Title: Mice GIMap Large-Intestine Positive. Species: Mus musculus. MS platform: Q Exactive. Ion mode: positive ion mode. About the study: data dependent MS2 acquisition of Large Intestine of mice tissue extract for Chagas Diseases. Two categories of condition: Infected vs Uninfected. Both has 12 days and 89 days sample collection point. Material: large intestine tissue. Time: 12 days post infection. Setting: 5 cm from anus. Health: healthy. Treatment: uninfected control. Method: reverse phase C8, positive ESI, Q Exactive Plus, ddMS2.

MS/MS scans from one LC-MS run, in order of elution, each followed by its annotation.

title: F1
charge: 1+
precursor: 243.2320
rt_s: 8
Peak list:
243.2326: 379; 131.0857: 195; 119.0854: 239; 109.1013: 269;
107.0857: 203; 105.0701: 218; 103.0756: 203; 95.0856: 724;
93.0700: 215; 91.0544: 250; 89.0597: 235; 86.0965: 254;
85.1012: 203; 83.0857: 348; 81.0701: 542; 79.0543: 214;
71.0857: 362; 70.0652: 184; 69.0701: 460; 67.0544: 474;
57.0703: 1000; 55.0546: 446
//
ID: Level 4: C15H30O2 | [M+H]+.
Annotated peaks: 243.2326 C15H31O2+ (precursor) | 109.1013 C8H13+ | 107.0857 C8H11+ | 103.0756 C5H11O2+ | 95.0856 C7H11+ | 93.0700 C7H9+ | 85.1012 C6H13+ | 83.0857 C6H11+ | 81.0701 C6H9+ | 79.0543 C6H7+ | 71.0857 C5H11+ | 69.0701 C5H9+ | 67.0544 C5H7+ | 57.0703 C4H9+ | 55.0546 C4H7+

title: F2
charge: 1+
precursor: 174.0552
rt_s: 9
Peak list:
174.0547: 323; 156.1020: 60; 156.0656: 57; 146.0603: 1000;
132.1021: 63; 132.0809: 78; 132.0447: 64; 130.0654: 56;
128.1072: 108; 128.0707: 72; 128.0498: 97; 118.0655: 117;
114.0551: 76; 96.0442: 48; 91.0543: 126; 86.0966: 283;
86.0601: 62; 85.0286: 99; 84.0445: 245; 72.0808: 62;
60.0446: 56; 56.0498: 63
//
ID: The ion is C10H8NO2+.
Annotated peaks: 174.0547 C10H8NO2+ (precursor) | 146.0603 C9H8NO+ | 132.0447 C8H6NO+ | 130.0654 C9H8N+ | 128.0498 C9H6N+ | 118.0655 C8H8N+ | 91.0543 C7H7+ | 85.0286 C4H5O2+

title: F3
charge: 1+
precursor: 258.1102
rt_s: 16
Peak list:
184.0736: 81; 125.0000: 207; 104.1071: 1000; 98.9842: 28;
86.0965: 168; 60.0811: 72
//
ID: No annotation.

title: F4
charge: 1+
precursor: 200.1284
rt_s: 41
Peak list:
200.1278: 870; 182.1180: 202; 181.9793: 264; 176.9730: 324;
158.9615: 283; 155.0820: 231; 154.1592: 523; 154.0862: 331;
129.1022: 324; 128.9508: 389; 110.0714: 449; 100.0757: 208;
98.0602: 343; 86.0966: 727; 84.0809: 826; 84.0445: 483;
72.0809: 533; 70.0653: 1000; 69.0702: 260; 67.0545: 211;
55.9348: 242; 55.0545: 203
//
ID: The ion is C10H18NO3+.
Annotated peaks: 200.1278 C10H18NO3+ (precursor) | 182.1180 C10H16NO2+ | 154.0862 C8H12NO2+ | 100.0757 C5H10NO+ | 98.0602 C5H8NO+ | 86.0966 C5H12N+ | 84.0809 C5H10N+ | 84.0445 C4H6NO+ | 72.0809 C4H10N+ | 70.0653 C4H8N+ | 69.0702 C5H9+ | 67.0545 C5H7+ | 55.0545 C4H7+

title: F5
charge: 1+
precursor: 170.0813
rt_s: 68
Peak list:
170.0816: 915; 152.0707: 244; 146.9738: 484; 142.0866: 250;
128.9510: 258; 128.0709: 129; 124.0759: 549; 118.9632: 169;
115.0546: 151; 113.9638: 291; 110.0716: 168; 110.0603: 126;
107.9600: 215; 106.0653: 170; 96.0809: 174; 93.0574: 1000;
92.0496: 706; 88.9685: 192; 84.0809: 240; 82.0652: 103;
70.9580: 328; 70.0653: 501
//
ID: The ion is C8H12NO3+.
Annotated peaks: 170.0816 C8H12NO3+ (precursor) | 152.0707 C8H10NO2+ | 142.0866 C7H12NO2+ | 128.0709 C6H10NO2+ | 124.0759 C7H10NO+ | 110.0603 C6H8NO+ | 106.0653 C7H8N+ | 96.0809 C6H10N+ | 93.0574 C6H7N+• | 92.0496 C6H6N+ | 84.0809 C5H10N+ | 82.0652 C5H8N+ | 70.0653 C4H8N+

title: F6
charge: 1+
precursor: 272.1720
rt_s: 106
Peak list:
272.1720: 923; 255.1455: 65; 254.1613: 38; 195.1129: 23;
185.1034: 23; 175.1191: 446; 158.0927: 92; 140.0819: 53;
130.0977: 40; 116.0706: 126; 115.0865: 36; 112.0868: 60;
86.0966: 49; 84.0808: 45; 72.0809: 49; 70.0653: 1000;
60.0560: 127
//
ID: Likely formula C11H21N5O3 ([M+H]+, ion C11H22N5O3+). Likely class: Carboxylic acids and derivatives.
Annotated peaks: 272.1720 C11H22N5O3+ (precursor) | 255.1455 C11H19N4O3+ | 175.1191 C6H15N4O2+ | 158.0927 C6H12N3O2+ | 140.0819 C6H10N3O+ | 130.0977 C5H12N3O+ | 116.0706 C5H10NO2+ | 112.0868 C5H10N3+ | 86.0966 C5H12N+ | 84.0808 C5H10N+ | 72.0809 C4H10N+ | 70.0653 C4H8N+
Chance of each structure for C11H21N5O3 [M+H]+: NC(N)=NCCCC(N)C(=O)N1CCCC1C(=O)O, p=40% | Prolylarginine, N=C(N)NCCCC(NC(=O)C1CCCN1)C(=O)O, p=7% | not listed, p=53%

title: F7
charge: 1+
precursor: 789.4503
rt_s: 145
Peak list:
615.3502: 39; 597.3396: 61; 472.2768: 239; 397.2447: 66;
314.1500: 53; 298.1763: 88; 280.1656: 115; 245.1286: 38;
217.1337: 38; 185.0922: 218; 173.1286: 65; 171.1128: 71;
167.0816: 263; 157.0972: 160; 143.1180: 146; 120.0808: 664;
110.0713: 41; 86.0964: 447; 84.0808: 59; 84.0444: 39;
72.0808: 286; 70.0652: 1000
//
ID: Likely formula C38H60N8O10 ([M+H]+, ion C38H61N8O10+). Likely class: Polypeptides.
Annotated peaks: 472.2768 C21H38N5O7+ | 314.1500 C17H20N3O3+ | 298.1763 C14H24N3O4+ | 280.1656 C14H22N3O3+ | 185.0922 C8H13N2O3+ | 173.1286 C8H17N2O2+ | 171.1128 C8H15N2O2+ | 167.0816 C8H11N2O2+ | 157.0972 C7H13N2O2+ | 143.1180 C7H15N2O+ | 120.0808 C8H10N+ | 110.0713 C5H8N3+ | 86.0964 C5H12N+ | 84.0808 C5H10N+ | 72.0808 C4H10N+ | 70.0652 C4H8N+

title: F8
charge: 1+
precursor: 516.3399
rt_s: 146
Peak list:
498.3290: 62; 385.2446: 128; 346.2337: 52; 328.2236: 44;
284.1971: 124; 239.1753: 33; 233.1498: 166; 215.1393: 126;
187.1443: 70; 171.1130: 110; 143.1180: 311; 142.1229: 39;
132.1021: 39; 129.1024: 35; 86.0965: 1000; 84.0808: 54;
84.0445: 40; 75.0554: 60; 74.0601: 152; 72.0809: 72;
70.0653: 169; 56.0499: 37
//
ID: Likely formula C24H45N5O7 ([M+H]+, ion C24H46N5O7+). Likely class: Carboxylic acids and derivatives.
Annotated peaks: 498.3290 C24H44N5O6+ | 385.2446 C18H33N4O5+ | 346.2337 C16H32N3O5+ | 328.2236 C16H30N3O4+ | 284.1971 C14H26N3O3+ | 233.1498 C10H21N2O4+ | 215.1393 C10H19N2O3+ | 187.1443 C9H19N2O2+ | 171.1130 C8H15N2O2+ | 143.1180 C7H15N2O+ | 86.0965 C5H12N+ | 84.0808 C5H10N+ | 75.0554 C2H7N2O+ | 74.0601 C3H8NO+ | 72.0809 C4H10N+ | 70.0653 C4H8N+

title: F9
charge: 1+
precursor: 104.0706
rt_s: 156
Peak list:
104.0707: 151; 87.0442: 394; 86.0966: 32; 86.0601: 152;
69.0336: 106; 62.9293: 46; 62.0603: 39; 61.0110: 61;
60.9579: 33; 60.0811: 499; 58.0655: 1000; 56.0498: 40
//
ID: Likely formula C4H9NO2 ([M+H]+, ion C4H10NO2+).
Annotated peaks: 104.0707 C4H10NO2+ (precursor) | 87.0442 C4H7O2+ | 86.0601 C4H8NO+ | 69.0336 C4H5O+ | 60.0811 C3H10N+ | 58.0655 C3H8N+

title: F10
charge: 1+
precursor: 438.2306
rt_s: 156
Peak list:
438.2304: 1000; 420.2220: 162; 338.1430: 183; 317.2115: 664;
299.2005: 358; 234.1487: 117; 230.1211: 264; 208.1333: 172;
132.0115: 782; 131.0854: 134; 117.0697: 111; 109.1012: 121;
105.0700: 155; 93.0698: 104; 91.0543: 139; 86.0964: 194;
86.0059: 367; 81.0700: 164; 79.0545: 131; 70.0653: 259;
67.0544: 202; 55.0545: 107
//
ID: The ion is C23H36NO5S+.
Annotated peaks: 438.2304 C23H36NO5S+ (precursor) | 420.2220 C23H34NO4S+ | 338.1430 C17H24NO4S+ | 317.2115 C20H29O3+ | 299.2005 C20H27O2+ | 234.1487 C14H20NO2+ | 230.1211 C11H20NO2S+ | 208.1333 C12H18NO2+ | 132.0115 C4H6NO2S+ | 131.0854 C10H11+ | 117.0697 C9H9+ | 109.1012 C8H13+ | 105.0700 C8H9+ | 93.0698 C7H9+ | 91.0543 C7H7+ | 86.0964 C5H12N+ | 86.0059 C3H4NS+ | 81.0700 C6H9+ | 79.0545 C6H7+ | 70.0653 C4H8N+ | 67.0544 C5H7+ | 55.0545 C4H7+
Chance of each structure for C23H37NO6S [M+H-H2O]+: Lipoxin E4, CCCCCC(O)C=CC=CC=CC=CC(SCC(N)C(=O)O)C(O)CCCC(=O)O, p=5% | CCCCCC(O)C=CC1C(SCC(N)C(=O)O)CC(=O)C1CC=CCCCC(=O)O (in silico), p=5% | not listed, p=90%

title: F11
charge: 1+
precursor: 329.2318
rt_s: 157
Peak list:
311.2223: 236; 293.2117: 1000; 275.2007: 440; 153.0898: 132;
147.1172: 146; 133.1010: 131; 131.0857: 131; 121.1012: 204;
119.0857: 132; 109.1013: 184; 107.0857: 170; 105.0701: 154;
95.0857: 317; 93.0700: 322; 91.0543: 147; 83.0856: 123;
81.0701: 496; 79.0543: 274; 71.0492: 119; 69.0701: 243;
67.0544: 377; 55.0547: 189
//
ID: The ion is C18H33O5+. Likely class: Fatty Acyls.
Annotated peaks: 311.2223 C18H31O4+ | 293.2117 C18H29O3+ | 275.2007 C18H27O2+ | 147.1172 C11H15+ | 133.1010 C10H13+ | 131.0857 C10H11+ | 121.1012 C9H13+ | 119.0857 C9H11+ | 109.1013 C8H13+ | 107.0857 C8H11+ | 105.0701 C8H9+ | 95.0857 C7H11+ | 93.0700 C7H9+ | 91.0543 C7H7+ | 83.0856 C6H11+ | 81.0701 C6H9+ | 79.0543 C6H7+ | 71.0492 C4H7O+ | 69.0701 C5H9+ | 67.0544 C5H7+ | 55.0547 C4H7+

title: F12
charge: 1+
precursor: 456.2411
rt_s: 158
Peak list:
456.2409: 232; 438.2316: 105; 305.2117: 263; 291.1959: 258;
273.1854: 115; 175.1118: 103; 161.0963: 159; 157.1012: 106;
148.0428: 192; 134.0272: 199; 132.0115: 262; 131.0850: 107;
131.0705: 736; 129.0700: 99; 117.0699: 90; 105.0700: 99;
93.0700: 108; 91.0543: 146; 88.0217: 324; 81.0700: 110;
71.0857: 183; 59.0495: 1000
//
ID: The ion is C23H38NO6S+.
Annotated peaks: 456.2409 C23H38NO6S+ (precursor) | 438.2316 C23H36NO5S+ | 305.2117 C19H29O3+ | 291.1959 C18H27O3+ | 273.1854 C18H25O2+ | 175.1118 C12H15O+ | 161.0963 C11H13O+ | 157.1012 C12H13+ | 148.0428 C5H10NO2S+ | 134.0272 C4H8NO2S+ | 132.0115 C4H6NO2S+ | 131.0850 C10H11+ | 131.0705 C6H11O3+ | 129.0700 C10H9+ | 117.0699 C9H9+ | 105.0700 C8H9+ | 93.0700 C7H9+ | 91.0543 C7H7+ | 88.0217 C3H6NS+ | 81.0700 C6H9+ | 71.0857 C5H11+ | 59.0495 C3H7O+
